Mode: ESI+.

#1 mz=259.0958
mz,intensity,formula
259.096,999,C15H15O4+ precursor
229.049,130,C13H9O4+ loss of C2H6
121.066,122,C8H9O+
205.051,80,C11H9O4+ loss of C4H6
227.075,60,
189.056,49,
201.054,45,C12H9O3+ loss of C3H6O
243.099,40,
174.030,28,
213.057,25,
231.058,21,
238.083,20,
234.965,19,
246.119,18,
Annotation: The ion is C15H15O4+. It comes off at 2.3 min.
Candidates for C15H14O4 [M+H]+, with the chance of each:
10% 5-Methoxyseselin, COc1cc2c(c3oc(=O)ccc13)C=CC(C)(C)O2
9% 4-methoxy-8,8-dimethylpyrano[2,3-f]chromen-2-one, COc1cc(=O)oc2c3c(ccc12)OC(C)(C)C=C3
8% Xanthoxyletin, COc1c2c(cc3oc(=O)ccc13)OC(C)(C)C=C2
73% other

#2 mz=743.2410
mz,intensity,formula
273.076,999,C15H13O5+
435.128,243,C21H23O10+
274.079,169,
581.187,136,C27H33O14+
147.064,87,C6H11O4+
85.027,85,C4H5O2+
153.017,85,C7H5O4+
129.054,72,C6H9O3+
419.133,66,
315.084,59,
195.029,58,
582.198,57,
436.132,51,
401.121,48,
Annotation: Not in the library, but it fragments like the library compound (CC1OC(OC2C(Oc3cc(O)c4c(=O)cc(-c5ccc(O)cc5)oc4c3)OC(COC3OC(CO)C(O)C(O)C3O)C(O)C2O)C(O)C(O)C1O) offset by +2.0157 = +H2. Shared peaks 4, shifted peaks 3. That gives C33H42O19 ([M+H]+). The scaffold is a hypothesis. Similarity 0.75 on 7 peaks. It comes off at 2.1 min.

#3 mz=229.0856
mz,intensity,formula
229.086,999,C14H13O3+ precursor
175.039,131,C10H7O3+ loss of C4H6
187.038,42,C11H7O3+ loss of C3H6
214.058,21,
131.049,20,C9H7O+ loss of C5H6O2
213.053,19,C13H9O3+ loss of CH4
173.057,17,
187.075,17,C12H11O2+ loss of C2H2O
159.044,16,C10H7O2+ loss of C4H6O
165.071,16,C13H9+ loss of CH2O2 + H2O
147.044,14,C9H7O2+ loss of C5H6O
201.052,14,
171.042,12,
185.065,11,
Annotation: The ion is C14H13O3+. It comes off at 2.1 min.

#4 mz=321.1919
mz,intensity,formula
321.192,999,C16H25N4O3+ precursor
177.054,456,C10H9O3+
145.027,169,C9H5O2+
248.128,53,C14H18NO3+ loss of C2H7N3
128.119,47,C6H14N3+
178.060,34,
129.101,31,C6H13N2O+
146.031,28,
117.032,28,C8H5O+
247.145,25,C14H19N2O2+ loss of C2H6N2O
265.159,20,
304.164,17,C16H22N3O3+ loss of NH3
281.082,14,
265.134,12,
Annotation: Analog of Feruloyl agmatine (COc1cc(C=CC(=O)NCCCCN=C(N)N)ccc1O); mass difference +14.0157, +CH2. 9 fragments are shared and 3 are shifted. Ion C16H25N4O3+, neutral C16H24N4O3. The scaffold is a hypothesis. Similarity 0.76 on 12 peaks. It comes off at 2.0 min.

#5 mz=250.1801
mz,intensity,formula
250.179,999,C15H24NO2+ precursor
136.112,419,C9H14N+
166.084,320,
181.110,213,
182.118,210,C10H16NO2+ loss of C5H8
180.103,51,C10H14NO2+ loss of C5H10
135.116,38,C10H15+
137.112,34,
183.123,33,
122.093,29,
128.066,29,
220.999,25,
107.084,23,C8H11+
237.038,23,
Annotation: Likely formula C15H23NO2 ([M+H]+, ion C15H24NO2+). Likely class: Carboxylic acids and derivatives. It comes off at 2.9 min.

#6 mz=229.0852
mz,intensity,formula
229.085,999,C14H13O3+ precursor
175.038,111,C10H7O3+ loss of C4H6
187.039,52,C11H7O3+ loss of C3H6
159.044,38,C10H7O2+ loss of C4H6O
187.073,33,
211.077,30,C14H11O2+ loss of H2O
201.052,18,
173.059,17,C11H9O2+ loss of C3H4O
201.091,16,C13H13O2+ loss of CO
213.055,16,C13H9O3+ loss of CH4
214.060,16,
131.049,14,C9H7O+ loss of C5H6O2
147.046,11,
145.065,10,C10H9O+ loss of C4H4O2
Annotation: Likely formula C14H12O3 ([M+H]+, ion C14H13O3+). It comes off at 2.6 min.
Candidates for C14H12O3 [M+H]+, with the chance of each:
19% Seselin, CC1(C)C=Cc2c(ccc3ccc(=O)oc23)O1
11% Xanthyletin, CC1(C)C=Cc2cc3ccc(=O)oc3cc2O1
70% other

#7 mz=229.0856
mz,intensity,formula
229.086,999,C14H13O3+ precursor
175.038,122,C10H7O3+ loss of C4H6
187.039,51,C11H7O3+ loss of C3H6
214.060,26,
201.055,25,C12H9O3+ loss of C2H4
159.044,23,C10H7O2+ loss of C4H6O
176.042,19,
213.054,17,C13H9O3+ loss of CH4
187.076,16,C12H11O2+ loss of C2H2O
173.058,15,
158.070,12,
201.097,9,
131.049,9,C9H7O+ loss of C5H6O2
211.076,9,C14H11O2+ loss of H2O
Annotation: Likely formula C14H12O3 ([M+H]+, ion C14H13O3+). It comes off at 2.1 min.
Candidates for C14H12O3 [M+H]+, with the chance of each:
19% Seselin, CC1(C)C=Cc2c(ccc3ccc(=O)oc23)O1
11% Xanthyletin, CC1(C)C=Cc2cc3ccc(=O)oc3cc2O1
70% other

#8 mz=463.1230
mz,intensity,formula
177.054,999,C10H9O3+
463.121,669,C22H23O11+ precursor
343.080,382,C18H15O7+
145.028,196,C9H5O2+
313.068,183,C17H13O6+
445.110,127,C22H21O10+ loss of H2O
339.109,106,C16H19O8+
427.104,104,C22H19O9+ loss of 2 H2O
178.056,89,
314.077,75,
328.055,73,
409.089,68,C22H17O8+ loss of 3 H2O
367.072,65,
344.083,53,
Annotation: The ion is C22H23O11+. It comes off at 2.6 min.

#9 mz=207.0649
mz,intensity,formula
207.065,999,C11H11O4+ precursor
175.039,444,C10H7O3+ loss of CH4O
147.043,127,C9H7O2+ loss of C2H4O2
119.048,110,C8H7O+ loss of C3H4O3
176.043,60,
157.040,51,
179.069,46,C10H11O3+ loss of CO
91.054,37,C7H7+
145.028,31,C9H5O2+ loss of C2H6O2
132.019,21,
174.847,16,
162.035,16,
196.038,15,
202.980,15,
Annotation: [M+H-H2O]+ of C11H12O5: Sinapic acid, COc1cc(C=CC(=O)O)cc(OC)c1O, or an isomer much like it. It comes off at 2.9 min.
Candidates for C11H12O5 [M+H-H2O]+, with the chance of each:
41% Sinapic acid, COc1cc(C=CC(=O)O)cc(OC)c1O
59% other

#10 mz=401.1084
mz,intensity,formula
145.049,999,C6H9O4+
127.038,810,C6H7O3+
153.055,535,C8H9O3+
105.019,325,C3H5O4+
85.028,280,C4H5O2+
231.049,260,C9H11O7+
97.027,231,C5H5O2+
159.028,224,C6H7O5+
121.029,122,C7H5O2+
249.061,104,C9H13O8+
109.027,101,C6H5O2+
147.028,76,C5H7O5+
177.039,72,C6H9O6+
87.008,65,C3H3O3+
Annotation: Likely formula C17H20O11 ([M+H]+, ion C17H21O11+). It comes off at 2.6 min.
Candidates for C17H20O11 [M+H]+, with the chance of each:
18% COC(=O)c1ccccc1OC1OC(COC(=O)CC(=O)O)C(O)C(O)C1O (in silico)
82% other

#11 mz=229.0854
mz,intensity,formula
229.085,999,C14H13O3+ precursor
175.038,241,C10H7O3+ loss of C4H6
187.040,102,C11H7O3+ loss of C3H6
159.044,60,C10H7O2+ loss of C4H6O
213.058,38,
201.056,32,C12H9O3+ loss of C2H4
187.078,28,
155.083,28,
131.048,23,C9H7O+ loss of C5H6O2
211.075,22,C14H11O2+ loss of H2O
147.045,21,
201.091,15,C13H13O2+ loss of CO
185.056,14,
189.052,13,
Annotation: The ion is C14H13O3+. It comes off at 2.1 min.

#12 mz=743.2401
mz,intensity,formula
273.076,999,C15H13O5+
271.059,270,C15H11O5+
435.130,205,C21H23O10+
313.070,163,C17H13O6+
274.079,132,
581.188,109,C27H33O14+
741.225,107,
419.136,94,
85.027,93,C4H5O2+
147.064,85,C6H11O4+
415.102,67,C21H19O9+
401.123,54,C21H21O8+
417.121,54,
283.062,52,C16H11O5+
Annotation: Likely formula C33H42O19 ([M+H]+, ion C33H43O19+). Likely class: Flavonoids. It comes off at 2.2 min.

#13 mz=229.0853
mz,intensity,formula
229.086,999,C14H13O3+ precursor
175.039,112,C10H7O3+ loss of C4H6
187.038,70,C11H7O3+ loss of C3H6
159.045,33,C10H7O2+ loss of C4H6O
201.057,22,
186.067,15,
147.042,15,C9H7O2+ loss of C5H6O
189.052,12,
213.054,12,C13H9O3+ loss of CH4
200.044,11,
185.063,11,
214.060,10,
117.069,9,C9H9+
227.097,9,
Annotation: Likely formula C14H12O3 ([M+H]+, ion C14H13O3+). It comes off at 2.6 min.
Candidates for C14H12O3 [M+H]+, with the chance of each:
19% Seselin, CC1(C)C=Cc2c(ccc3ccc(=O)oc23)O1
11% Xanthyletin, CC1(C)C=Cc2cc3ccc(=O)oc3cc2O1
70% other

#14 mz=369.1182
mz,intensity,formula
207.065,999,C11H11O4+
175.039,302,C10H7O3+
351.106,214,C17H19O8+ loss of H2O
369.117,205,C17H21O9+ precursor
147.043,124,C9H7O2+
208.068,79,
119.048,68,C8H7O+
179.069,26,
352.105,25,
148.047,22,
109.028,20,
Annotation: The ion is C17H21O9+. It comes off at 2.9 min.

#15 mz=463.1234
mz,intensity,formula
463.123,999,C22H23O11+ precursor
343.082,559,C18H15O7+
313.070,346,C17H13O6+
445.113,230,C22H21O10+ loss of H2O
427.098,171,C22H19O9+ loss of 2 H2O
314.075,115,
344.083,87,
397.091,79,C21H17O8+ loss of CH6O3
367.082,72,C20H15O7+ loss of C2H8O4
328.060,63,
373.091,58,C19H17O8+ loss of C3H6O3
409.098,56,
298.049,48,
327.086,44,C18H15O6+
Annotation: The ion is C22H23O11+. Likely class: Flavonoids. It comes off at 2.6 min.

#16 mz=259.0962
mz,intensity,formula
259.096,999,C15H15O4+ precursor
229.048,259,C13H9O4+ loss of C2H6
217.051,116,C12H9O4+ loss of C3H6
213.056,113,C13H9O3+ loss of C2H6O
205.046,102,
244.074,91,
227.067,75,
252.947,48,
203.033,35,C11H7O4+ loss of C4H8
228.956,32,
229.083,32,
164.048,29,
215.072,29,
177.050,28,
Annotation: The ion is C15H15O4+. It comes off at 2.9 min.

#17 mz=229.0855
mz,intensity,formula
229.086,999,C14H13O3+ precursor
175.039,241,C10H7O3+ loss of C4H6
187.042,61,
214.061,46,
159.043,39,C10H7O2+ loss of C4H6O
187.075,38,C12H11O2+ loss of C2H2O
201.056,37,C12H9O3+ loss of C2H4
176.040,36,
147.042,27,
158.070,23,
213.057,23,
163.041,20,
173.059,19,C11H9O2+ loss of C3H4O
145.102,14,C11H13+ loss of C3O3
Annotation: Likely formula C14H12O3 ([M+H]+, ion C14H13O3+). It comes off at 2.0 min.
Candidates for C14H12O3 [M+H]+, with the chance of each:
19% Seselin, CC1(C)C=Cc2c(ccc3ccc(=O)oc23)O1
11% Xanthyletin, CC1(C)C=Cc2cc3ccc(=O)oc3cc2O1
70% other

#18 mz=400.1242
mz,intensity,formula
152.070,999,C8H10NO2+
134.059,586,C8H8NO+
153.073,102,
135.063,86,
116.049,27,
400.120,24,C17H22NO10+ precursor
159.030,22,
Annotation: Likely formula C17H21NO10 ([M+H]+, ion C17H22NO10+). It comes off at 2.9 min.
Candidates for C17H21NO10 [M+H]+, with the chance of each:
14% CNc1ccccc1C(=O)OC1OC(COC(=O)CC(=O)O)C(O)C(O)C1O (in silico)
86% other

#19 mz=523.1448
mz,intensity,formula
207.065,999,C11H11O4+
369.118,184,C17H21O9+
175.039,182,C10H7O3+
208.069,138,
351.108,46,C17H19O8+
147.043,44,C9H7O2+
119.049,38,
370.120,21,
Annotation: Likely formula C24H26O13 ([M+H]+, ion C24H27O13+). It comes off at 3.1 min.

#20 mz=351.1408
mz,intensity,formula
351.141,999,
247.130,503,C13H20NaO3+
127.000,224,C3H4NaO4+
328.081,161,
310.071,134,
265.141,111,C13H22NaO4+ loss of C3H2O3
347.046,85,
273.075,77,
319.079,71,
248.132,51,
329.038,48,
85.027,40,C4H5O2+
261.063,37,
349.137,35,
Annotation: Likely formula C16H24O7 ([M+Na]+, ion C16H24NaO7+). It comes off at 2.7 min.

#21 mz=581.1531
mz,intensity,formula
273.074,999,C15H13O5+
449.105,420,C21H21O11+
329.066,351,C17H13O7+
153.019,260,C7H5O4+
581.145,243,C26H29O15+ precursor
299.054,234,C16H11O6+
274.077,132,
450.112,113,
413.091,97,C14H21O14+
353.066,96,C19H13O7+
377.065,77,
395.058,76,C17H15O11+
383.073,75,C20H15O8+
414.086,60,
Annotation: The ion is C26H29O15+. Likely class: Flavonoids. It comes off at 2.2 min.

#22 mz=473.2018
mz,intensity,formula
225.148,999,C13H21O3+
207.138,696,C13H19O2+
123.116,266,C9H15+
189.127,218,C13H17O+
85.028,160,C4H5O2+
177.053,147,C10H9O3+
145.049,136,C6H9O4+
473.202,120,C22H33O11+ precursor
127.040,98,C6H7O3+
226.150,80,
231.050,73,C9H11O7+
208.141,62,
147.117,60,C11H15+
229.082,58,
Annotation: Likely formula C22H32O11 ([M+H]+, ion C22H33O11+). It comes off at 2.3 min.

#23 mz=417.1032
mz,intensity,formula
145.049,999,C6H9O4+
127.039,890,C6H7O3+
169.049,458,C8H9O4+
85.027,297,C4H5O2+
159.028,279,C6H7O5+
97.027,259,C5H5O2+
231.048,219,C9H11O7+
105.017,193,C3H5O4+
99.042,153,
137.021,146,
179.034,127,C9H7O4+
177.054,105,C10H9O3+
87.006,100,C3H3O3+
169.119,98,
Annotation: Likely formula C17H20O12 ([M+H]+, ion C17H21O12+). It comes off at 2.5 min.

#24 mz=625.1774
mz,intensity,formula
625.177,999,C28H33O16+ precursor
607.167,472,C28H31O15+ loss of H2O
355.083,464,
487.124,359,C24H23O11+
367.082,332,C20H15O7+
409.090,277,
608.173,219,
385.093,198,C20H17O8+
589.154,185,C28H29O14+ loss of 2 H2O
337.069,175,C19H13O6+
439.102,174,
469.114,161,
325.072,153,C18H13O6+
529.141,150,
Annotation: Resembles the [M+H]+ spectrum of 5,7-dihydroxy-3-(4-hydroxyphenyl)-6,8-bis[3,4,5-trihydroxy-6-(hydroxymethyl)oxan-2-yl]chromen-4-one (O=c1c(-c2ccc(O)cc2)coc2c(C3OC(CO)C(O)C(O)C3O)c(O)c(C3OC(CO)C(O)C(O)C3O)c(O)c12, m/z 595.1657); the precursor differs by +CH2O. (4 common, 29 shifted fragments) Ion C28H33O16+, neutral C28H32O16. The formula is firmer than the structure. It comes off at 2.1 min.

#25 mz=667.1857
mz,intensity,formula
271.059,999,C15H11O5+
273.075,818,C15H13O5+
665.172,281,
274.078,140,
272.062,138,
153.016,102,
521.130,70,C24H25O13+
147.066,66,C6H11O4+
503.120,56,
129.054,53,C6H9O3+
315.087,43,C17H15O6+
419.134,40,C21H23O9+
147.042,33,
195.032,32,
Annotation: Likely formula C30H34O17 ([M+H]+, ion C30H35O17+). Likely class: Flavonoids. It comes off at 3.0 min.

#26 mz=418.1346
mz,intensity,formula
127.039,999,C6H7O3+
145.049,930,C6H9O4+
153.053,745,C8H9O3+
231.049,547,C9H11O7+
159.027,318,
85.027,272,C4H5O2+
105.018,253,C3H5O4+
121.028,245,C7H5O2+
97.027,237,C5H5O2+
109.029,227,C6H5O2+
249.057,225,
87.007,150,C3H3O3+
146.052,150,
395.072,121,
Annotation: Likely formula C17H20O11 ([M+NH4]+, ion C17H24NO11+). Likely class: Organooxygen compounds. It comes off at 2.6 min.
Candidates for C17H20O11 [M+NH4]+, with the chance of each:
11% COC(=O)c1ccccc1OC1OC(COC(=O)CC(=O)O)C(O)C(O)C1O (in silico)
89% other

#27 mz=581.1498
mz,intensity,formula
329.064,999,C17H13O7+
581.154,746,C26H29O15+ precursor
449.105,682,C21H21O11+
431.091,348,
177.053,337,C10H9O3+
299.055,259,C16H11O6+
413.083,213,C21H17O9+
337.108,140,C20H17O5+
300.062,122,
579.251,104,
311.097,97,C11H19O10+
375.113,91,
403.099,91,C20H19O9+
229.047,89,
Annotation: The ion is C26H29O15+. It comes off at 2.3 min.

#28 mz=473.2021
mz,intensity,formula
225.148,999,C13H21O3+
207.138,718,C13H19O2+
189.127,205,C13H17O+
123.116,190,C9H15+
85.028,170,C4H5O2+
177.054,121,C10H9O3+
147.117,116,C11H15+
145.049,109,C6H9O4+
149.095,87,C10H13O+
121.099,84,
231.051,80,C9H11O7+
165.129,59,C11H17O+
226.150,57,
109.026,55,
Annotation: Likely formula C22H32O11 ([M+H]+, ion C22H33O11+). It comes off at 2.3 min.

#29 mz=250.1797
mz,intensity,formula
250.179,999,C15H24NO2+ precursor
136.113,294,C9H14N+
182.118,150,C10H16NO2+ loss of C5H8
166.087,138,C9H12NO2+ loss of C6H12
181.111,123,
135.115,48,C10H15+
169.041,36,
137.114,36,
120.080,35,C8H10N+
231.057,33,
156.103,26,C8H14NO2+ loss of C7H10
184.064,23,
107.087,20,C8H11+
137.133,20,C10H17+
Annotation: Likely formula C15H23NO2 ([M+H]+, ion C15H24NO2+). It comes off at 2.9 min.

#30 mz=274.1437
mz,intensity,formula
274.144,999,C16H20NO3+ precursor
202.086,291,C12H12NO2+ loss of C4H8O
256.133,273,C16H18NO2+ loss of H2O
172.076,113,C11H10NO+
226.086,70,C14H12NO2+ loss of C2H8O
224.108,57,C15H14NO+ loss of CH6O2
144.081,56,C10H10N+
257.138,37,
203.091,30,
216.102,17,C13H14NO2+ loss of C3H6O
173.079,16,
241.109,14,
225.111,13,
174.096,11,
Annotation: Likely formula C16H19NO3 ([M+H]+, ion C16H20NO3+). Likely class: Quinolines and derivatives. It comes off at 2.0 min.
Candidates, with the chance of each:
14% COc1c(CC2OC2(C)C)c(=O)n(C)c2ccccc12 as [M+H]+
11% Edulinine, COc1c(CC(O)C(C)(C)O)c(=O)n(C)c2ccccc12 as [M+H-H2O]+
11% Orijanone, COc1c(CC(=O)C(C)C)c(=O)n(C)c2ccccc12 as [M+H]+
6% COc1c2c(nc3c(C)cccc13)OC(C(C)(C)O)C2 as [M+H]+ (in silico)
58% other

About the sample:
Source: Citrus sinensis
MS platform: maXis 4G
Study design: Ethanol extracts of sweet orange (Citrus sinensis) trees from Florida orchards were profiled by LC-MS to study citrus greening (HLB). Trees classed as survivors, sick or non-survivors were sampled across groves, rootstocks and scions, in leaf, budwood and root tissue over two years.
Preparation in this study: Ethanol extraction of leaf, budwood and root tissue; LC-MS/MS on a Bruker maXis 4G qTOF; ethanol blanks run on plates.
Strain: Ruby Red scion
Setting: orchard grove
Extract: ethanol
Material: Leaf
Disease rating: 2
Health: Survivor
Genotype: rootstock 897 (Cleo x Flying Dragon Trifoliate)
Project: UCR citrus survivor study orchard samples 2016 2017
